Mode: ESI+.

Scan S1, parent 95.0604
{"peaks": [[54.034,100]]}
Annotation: The ion is C5H7N2+. RT = 17.0 min Energy setting: 53.
Peaks: 54.034 C3H4N+ (loss of C2H3N)

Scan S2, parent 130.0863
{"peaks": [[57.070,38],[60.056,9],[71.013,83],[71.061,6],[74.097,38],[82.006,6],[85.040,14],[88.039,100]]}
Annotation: Likely formula C6H11NO2 ([M+H]+, ion C6H12NO2+). RT = 17.0 min Energy setting: 53.
Ranked candidates for C6H11NO2 [M+H]+: CC(C)NC(=O)C=CO (in silico): 0.09 | 3-propoxyprop-2-enamide, CCCOC=CC(N)=O: 0.03 | 3-hydroxy-N-propylprop-2-enamide, CCCNC(=O)C=CO: 0.03 | other: 0.85
Peaks: 57.070 C4H9+ (loss of C2H3NO2) | 71.013 C3H3O2+ (loss of C3H9N) | 74.097 C4H12N+ (loss of C2O2) | 88.039 C3H6NO2+ (loss of C3H6)

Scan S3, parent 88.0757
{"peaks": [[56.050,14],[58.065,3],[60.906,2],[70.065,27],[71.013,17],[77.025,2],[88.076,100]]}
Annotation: Likely formula C4H9NO ([M+H]+, ion C4H10NO+). RT = 17.0 min Energy setting: 53.
Ranked candidates for C4H9NO [M+H]+: 2-(1-Aziridinyl)ethanol, OCCN1CC1: 0.29 | Morpholine, C1COCCN1: 0.09 | N-butan-2-ylidenehydroxylamine, CCC(C)=NO: 0.08 | butanal oxime, CCCC=NO: 0.08 | other: 0.46
Peaks: 56.050 C3H6N+ (loss of CH4O) | 58.065 C3H8N+ (loss of CH2O) | 70.065 C4H8N+ (loss of H2O) | 88.076 C4H10NO+ (precursor)

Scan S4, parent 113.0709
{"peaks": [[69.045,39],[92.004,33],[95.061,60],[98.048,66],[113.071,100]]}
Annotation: The ion is C5H9N2O+. RT = 17.1 min Energy setting: 53.
Peaks: 69.045 C3H5N2+ (loss of C2H4O) | 95.061 C5H7N2+ (loss of H2O) | 113.071 C5H9N2O+ (precursor)

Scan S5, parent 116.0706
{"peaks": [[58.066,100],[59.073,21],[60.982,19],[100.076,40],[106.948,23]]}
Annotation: The ion is C5H10NO2+. RT = 17.2 min Energy setting: 53.
Peaks: 58.066 C3H8N+ (loss of C2H2O2)

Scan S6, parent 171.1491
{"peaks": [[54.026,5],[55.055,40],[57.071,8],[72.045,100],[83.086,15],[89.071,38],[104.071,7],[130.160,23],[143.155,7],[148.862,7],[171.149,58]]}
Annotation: Likely formula C9H18N2O ([M+H]+, ion C9H19N2O+). RT = 17.3 min Energy setting: 53.
Ranked candidates for C9H18N2O [M+H]+: 3-Cyclohexyl-1,1-dimethylurea, CN(C)C(=O)NC1CCCCC1: 0.44 | other: 0.56
Peaks: 55.055 C4H7+ | 57.071 C4H9+ | 72.045 C3H6NO+ (loss of C6H13N) | 83.086 C6H11+ (loss of C3H8N2O) | 89.071 C3H9N2O+ (loss of C6H10) | 143.155 C8H19N2+ (loss of CO) | 171.149 C9H19N2O+ (precursor)

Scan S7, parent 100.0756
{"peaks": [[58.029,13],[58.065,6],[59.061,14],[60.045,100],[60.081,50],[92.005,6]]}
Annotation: The ion is C5H10NO+. RT = 17.3 min Energy setting: 53.
Peaks: 58.029 C2H4NO+ (loss of C3H6) | 58.065 C3H8N+ (loss of C2H2O) | 60.045 C2H6NO+ (loss of C3H4)

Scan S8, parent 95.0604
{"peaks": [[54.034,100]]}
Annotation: The ion is C5H7N2+. RT = 17.4 min Energy setting: 53.
Peaks: 54.034 C3H4N+ (loss of C2H3N)

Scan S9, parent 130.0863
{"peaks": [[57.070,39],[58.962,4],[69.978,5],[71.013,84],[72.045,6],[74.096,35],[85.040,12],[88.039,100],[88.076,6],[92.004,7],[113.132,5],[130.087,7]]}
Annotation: Likely formula C6H11NO2 ([M+H]+, ion C6H12NO2+). RT = 17.4 min Energy setting: 53.
Ranked candidates for C6H11NO2 [M+H]+: CC(C)NC(=O)C=CO (in silico): 0.09 | 3-propoxyprop-2-enamide, CCCOC=CC(N)=O: 0.03 | 3-hydroxy-N-propylprop-2-enamide, CCCNC(=O)C=CO: 0.03 | other: 0.85
Peaks: 57.070 C4H9+ (loss of C2H3NO2) | 71.013 C3H3O2+ (loss of C3H9N) | 72.045 C3H6NO+ (loss of C3H6O) | 74.096 C4H12N+ (loss of C2O2) | 88.039 C3H6NO2+ (loss of C3H6) | 88.076 C4H10NO+ (loss of C2H2O) | 130.087 C6H12NO2+ (precursor)

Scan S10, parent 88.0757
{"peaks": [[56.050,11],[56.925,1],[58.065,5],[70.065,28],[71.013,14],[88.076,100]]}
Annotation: Likely formula C4H9NO ([M+H]+, ion C4H10NO+). RT = 17.4 min Energy setting: 53.
Ranked candidates for C4H9NO [M+H]+: 2-(1-Aziridinyl)ethanol, OCCN1CC1: 0.29 | Morpholine, C1COCCN1: 0.09 | N-butan-2-ylidenehydroxylamine, CCC(C)=NO: 0.08 | butanal oxime, CCCC=NO: 0.08 | other: 0.46
Peaks: 56.050 C3H6N+ (loss of CH4O) | 58.065 C3H8N+ (loss of CH2O) | 70.065 C4H8N+ (loss of H2O) | 88.076 C4H10NO+ (precursor)

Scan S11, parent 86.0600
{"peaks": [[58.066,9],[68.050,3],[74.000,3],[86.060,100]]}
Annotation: The ion is C4H8NO+. RT = 17.4 min Energy setting: 53.
Peaks: 58.066 C3H8N+ (loss of CO) | 68.050 C4H6N+ (loss of H2O) | 86.060 C4H8NO+ (precursor)

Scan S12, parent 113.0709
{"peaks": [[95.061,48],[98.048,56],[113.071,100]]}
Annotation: Likely formula C5H8N2O ([M+H]+, ion C5H9N2O+). RT = 17.5 min Energy setting: 53.
Peaks: 95.061 C5H7N2+ (loss of H2O) | 113.071 C5H9N2O+ (precursor)

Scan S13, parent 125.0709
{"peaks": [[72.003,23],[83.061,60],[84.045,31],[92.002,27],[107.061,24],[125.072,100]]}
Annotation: The ion is C6H9N2O+. RT = 17.5 min Energy setting: 53.
Peaks: 83.061 C4H7N2+ (loss of C2H2O) | 84.045 C4H6NO+ (loss of C2H3N) | 107.061 C6H7N2+ (loss of H2O) | 125.072 C6H9N2O+ (precursor)

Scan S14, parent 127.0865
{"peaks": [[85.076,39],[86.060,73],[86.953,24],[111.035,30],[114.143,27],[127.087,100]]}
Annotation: The ion is C6H11N2O+. RT = 17.6 min Energy setting: 53.
Peaks: 85.076 C4H9N2+ (loss of C2H2O) | 86.060 C4H8NO+ (loss of C2H3N) | 127.087 C6H11N2O+ (precursor)

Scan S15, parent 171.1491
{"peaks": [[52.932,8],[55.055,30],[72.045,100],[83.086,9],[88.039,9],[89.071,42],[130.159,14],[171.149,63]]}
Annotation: Likely formula C9H18N2O ([M+H]+, ion C9H19N2O+). RT = 17.6 min Energy setting: 53.
Ranked candidates for C9H18N2O [M+H]+: 3-Cyclohexyl-1,1-dimethylurea, CN(C)C(=O)NC1CCCCC1: 0.44 | other: 0.56
Peaks: 55.055 C4H7+ | 72.045 C3H6NO+ (loss of C6H13N) | 83.086 C6H11+ (loss of C3H8N2O) | 89.071 C3H9N2O+ (loss of C6H10) | 171.149 C9H19N2O+ (precursor)

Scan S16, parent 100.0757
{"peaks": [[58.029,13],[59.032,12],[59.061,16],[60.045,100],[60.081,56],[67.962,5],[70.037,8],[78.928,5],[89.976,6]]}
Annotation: The ion is C5H10NO+. RT = 17.6 min Energy setting: 53.
Peaks: 58.029 C2H4NO+ (loss of C3H6) | 60.045 C2H6NO+ (loss of C3H4)

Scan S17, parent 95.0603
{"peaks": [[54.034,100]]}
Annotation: The ion is C5H7N2+. RT = 17.7 min Energy setting: 53.
Peaks: 54.034 C3H4N+ (loss of C2H3N)

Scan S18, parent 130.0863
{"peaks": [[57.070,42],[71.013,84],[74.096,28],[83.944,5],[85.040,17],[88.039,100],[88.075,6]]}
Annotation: Likely formula C6H11NO2 ([M+H]+, ion C6H12NO2+). RT = 17.7 min Energy setting: 53.
Ranked candidates for C6H11NO2 [M+H]+: CC(C)NC(=O)C=CO (in silico): 0.09 | 3-propoxyprop-2-enamide, CCCOC=CC(N)=O: 0.03 | 3-hydroxy-N-propylprop-2-enamide, CCCNC(=O)C=CO: 0.03 | other: 0.85
Peaks: 57.070 C4H9+ (loss of C2H3NO2) | 71.013 C3H3O2+ (loss of C3H9N) | 74.096 C4H12N+ (loss of C2O2) | 88.039 C3H6NO2+ (loss of C3H6) | 88.075 C4H10NO+ (loss of C2H2O)

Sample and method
Acquired on: Thermo Q Exactive Orbitrap
Run type: blank
Dataset: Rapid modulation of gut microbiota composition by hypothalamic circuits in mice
